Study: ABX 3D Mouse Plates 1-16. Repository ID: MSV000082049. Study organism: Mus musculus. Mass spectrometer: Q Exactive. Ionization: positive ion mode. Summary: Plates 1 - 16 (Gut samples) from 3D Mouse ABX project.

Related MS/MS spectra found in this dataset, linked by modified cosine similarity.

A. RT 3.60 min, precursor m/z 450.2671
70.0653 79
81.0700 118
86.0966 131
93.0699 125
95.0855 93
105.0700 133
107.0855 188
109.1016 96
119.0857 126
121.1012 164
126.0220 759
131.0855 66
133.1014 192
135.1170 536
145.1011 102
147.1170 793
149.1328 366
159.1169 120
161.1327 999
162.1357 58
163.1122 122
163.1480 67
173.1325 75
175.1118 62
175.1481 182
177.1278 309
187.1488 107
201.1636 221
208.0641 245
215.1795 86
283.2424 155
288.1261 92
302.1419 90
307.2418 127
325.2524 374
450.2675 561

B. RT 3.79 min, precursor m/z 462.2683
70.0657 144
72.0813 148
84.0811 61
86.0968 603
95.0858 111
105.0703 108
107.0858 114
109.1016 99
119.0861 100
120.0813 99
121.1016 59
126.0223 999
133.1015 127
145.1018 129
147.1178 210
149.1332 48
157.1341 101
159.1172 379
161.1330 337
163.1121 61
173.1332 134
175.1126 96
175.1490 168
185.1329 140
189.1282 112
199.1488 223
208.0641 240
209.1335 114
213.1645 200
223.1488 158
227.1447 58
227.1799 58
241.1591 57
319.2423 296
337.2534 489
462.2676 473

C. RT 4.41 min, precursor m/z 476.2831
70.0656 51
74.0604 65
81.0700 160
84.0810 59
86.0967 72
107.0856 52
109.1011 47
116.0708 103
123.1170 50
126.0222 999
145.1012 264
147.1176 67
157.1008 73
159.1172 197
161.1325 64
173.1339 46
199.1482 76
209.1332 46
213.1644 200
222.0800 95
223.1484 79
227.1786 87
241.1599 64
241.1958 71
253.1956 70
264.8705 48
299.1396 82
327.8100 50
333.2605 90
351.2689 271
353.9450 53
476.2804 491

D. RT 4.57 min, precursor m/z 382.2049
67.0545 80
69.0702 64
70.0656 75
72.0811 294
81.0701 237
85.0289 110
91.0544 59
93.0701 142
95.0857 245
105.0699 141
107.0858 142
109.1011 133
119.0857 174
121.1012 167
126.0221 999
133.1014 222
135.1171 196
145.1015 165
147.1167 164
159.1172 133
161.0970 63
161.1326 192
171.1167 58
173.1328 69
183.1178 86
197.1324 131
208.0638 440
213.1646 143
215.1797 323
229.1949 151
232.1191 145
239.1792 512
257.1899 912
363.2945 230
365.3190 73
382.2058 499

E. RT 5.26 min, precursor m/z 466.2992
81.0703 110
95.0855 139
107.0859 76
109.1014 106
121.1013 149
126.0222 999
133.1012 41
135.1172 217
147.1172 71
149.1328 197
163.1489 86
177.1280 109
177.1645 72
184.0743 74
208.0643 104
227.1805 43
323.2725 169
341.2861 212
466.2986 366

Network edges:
A to E: +16.0321, +CH4
A to B: +12.0012, +C
D to A: +68.0622, +C5H8
B to C: +14.0148, +CH2

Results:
E: Level 2: Taurolithocholic acid | C26H45NO5S | [M+H-H2O]+ | CC(CCC(=O)NCCS(=O)(=O)O)C1CCC2C3CCC4CC(O)CCC4(C)C3CCC12C
A: Main product ions: 161.1327 C12H17+, 147.1170 C11H15+, 126.0220 C2H8NO3S+. Ion formula C25H40NO4S+; adduct and structure open. Confidence 0.99.
B: Main product ions: 337.2534 C24H33O+, 126.0223 C2H8NO3S+. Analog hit: taurohyocholic acid | CC(CCC(=O)NCCS(=O)(=O)O)C1CCC2C3C(O)C(O)C4CC(O)CCC4(C)C3CCC12C | [M+H-2H2O]+ | delta -18.0106 | -H2O. That gives C26H40NO4S+. The formula is firmer than the structure.
D: Level 3: related to FA 20:4 amide of taurine, with -C2H6 (-30.0470 Da). Formula C20H31NO4S, [M+H]+. The scaffold is a hypothesis.
C: Propagated from B (+CH2): C27H42NO4S+.
